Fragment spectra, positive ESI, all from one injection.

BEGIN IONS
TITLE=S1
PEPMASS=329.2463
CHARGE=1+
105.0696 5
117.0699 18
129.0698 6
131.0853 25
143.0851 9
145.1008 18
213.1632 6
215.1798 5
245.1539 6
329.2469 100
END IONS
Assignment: Composition C22H33O2+; not identified further. Estimated probability 0.99. Eluted at 4.9 min.
Peaks: 329.2469: precursor | 245.1539: C16H21O2+ (loss of C6H12) | 215.1798: C16H23+ | 213.1632: C16H21+ | 145.1008: C11H13+ | 143.0851: C11H11+ | 131.0853: C10H11+ | 129.0698: C10H9+ | 117.0699: C9H9+ | 105.0696: C8H9+

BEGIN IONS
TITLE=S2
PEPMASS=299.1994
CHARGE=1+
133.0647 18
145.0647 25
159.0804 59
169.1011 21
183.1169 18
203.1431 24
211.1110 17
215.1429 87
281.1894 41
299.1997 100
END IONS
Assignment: Composition C20H27O2+; not identified further. Estimated probability 1.00. Eluted at 5.1 min.
Peaks: 299.1997: precursor | 281.1894: C20H25O+ (loss of H2O) | 215.1429: C15H19O+ (loss of C5H8O) | 211.1110: C15H15O+ (loss of C5H12O) | 203.1431: C14H19O+ (loss of C6H8O) | 183.1169: C14H15+ | 169.1011: C13H13+ | 159.0804: C11H11O+ | 145.0647: C10H9O+ | 133.0647: C9H9O+

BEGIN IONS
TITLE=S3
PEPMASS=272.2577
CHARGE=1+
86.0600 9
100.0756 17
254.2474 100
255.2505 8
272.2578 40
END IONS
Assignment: Ion C16H34NO2+, likely [M+H]+ of C16H33NO2; structure open. Estimated probability 0.81. Eluted at 5.2 min.
Candidates for C16H33NO2 [M+H]+, with the chance of each: CCCCCCCCCCCCN1CCOC(O)C1 (in silico), p=11% | other, p=89%
Peaks: 272.2578: precursor | 254.2474: C16H32NO+ (loss of H2O) | 100.0756: C5H10NO+ | 86.0600: C4H8NO+

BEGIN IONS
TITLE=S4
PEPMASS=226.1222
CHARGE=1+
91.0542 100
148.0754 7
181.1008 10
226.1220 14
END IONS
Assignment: Composition C15H16NO+; not identified further. Estimated probability 1.00. Eluted at 5.1 min.
Peaks: 226.1220: precursor | 181.1008: C14H13+ (loss of CH3NO) | 148.0754: C9H10NO+ (loss of C6H6) | 91.0542: C7H7+

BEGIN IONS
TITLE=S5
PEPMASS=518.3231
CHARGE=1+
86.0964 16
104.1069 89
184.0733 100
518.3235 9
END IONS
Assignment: Level 3: LPC 18:3 | C26H48NO7P | [M+H]+. Double-bond position and branching are not determined. Eluted at 4.8 min.
Peaks: 518.3235: precursor | 184.0733: C5H15NO4P+ | 104.1069: C5H14NO+ | 86.0964: C5H12N+

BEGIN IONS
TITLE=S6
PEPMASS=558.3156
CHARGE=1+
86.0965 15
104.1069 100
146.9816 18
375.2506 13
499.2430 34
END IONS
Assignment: Ion C26H50NNaO8P+, likely [M+Na]+ of C26H50NO8P; structure open. Class: Glycerophospholipids. Estimated probability 0.98. Eluted at 5.0 min.
Peaks: 499.2430: C23H41NaO8P+ (loss of C3H9N) | 375.2506: C21H36NaO4+ | 146.9816: C2H5NaO4P+ | 104.1069: C5H14NO+ | 86.0965: C5H12N+

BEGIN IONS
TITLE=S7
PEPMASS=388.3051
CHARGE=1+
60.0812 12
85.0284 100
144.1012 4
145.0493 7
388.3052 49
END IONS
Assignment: Lipid: CAR 14:0;O (C21H41NO5, [M+H]+). The places of the oxygens and of any double bond are not determined. Eluted at 5.3 min.
Peaks: 388.3052: precursor | 145.0493: C6H9O4+ | 144.1012: C7H14NO2+ | 85.0284: C4H5O2+ | 60.0812: C3H10N+

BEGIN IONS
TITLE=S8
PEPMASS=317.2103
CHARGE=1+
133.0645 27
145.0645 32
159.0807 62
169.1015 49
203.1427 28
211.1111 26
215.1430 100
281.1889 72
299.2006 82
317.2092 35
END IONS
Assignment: Composition C20H29O3+; not identified further. Estimated probability 1.00. Eluted at 5.1 min.
Candidates, with the chance of each: 15-deoxy-PGJ2, CCCCCC=CC=C1C(=O)C=CC1CC=CCCCC(=O)O as [M+H]+, p=30% | delta-12-PGJ2 (LMFA03010020), CCCCCC(O)CC=C1C(=O)C=CC1CC=CCCCC(=O)O as [M+H-H2O]+, p=11% | 15-deoxy-Delta(12,14)-prostaglandin A2, CCCCCC=CC=C1C=CC(=O)C1CC=CCCCC(=O)O as [M+H]+, p=9% | other, p=50%
Peaks: 317.2092: precursor | 299.2006: C20H27O2+ (loss of H2O) | 281.1889: C20H25O+ (loss of 2 H2O) | 215.1430: C15H19O+ | 203.1427: C14H19O+ | 169.1015: C13H13+ | 159.0807: C11H11O+ | 145.0645: C10H9O+ | 133.0645: C9H9O+

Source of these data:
Species: Mus musculus
MS platform: Q Exactive
Preparation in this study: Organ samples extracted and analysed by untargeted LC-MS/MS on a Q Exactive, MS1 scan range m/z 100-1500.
Sex: female
Study: ABX 3D Mouse Plates 22-28
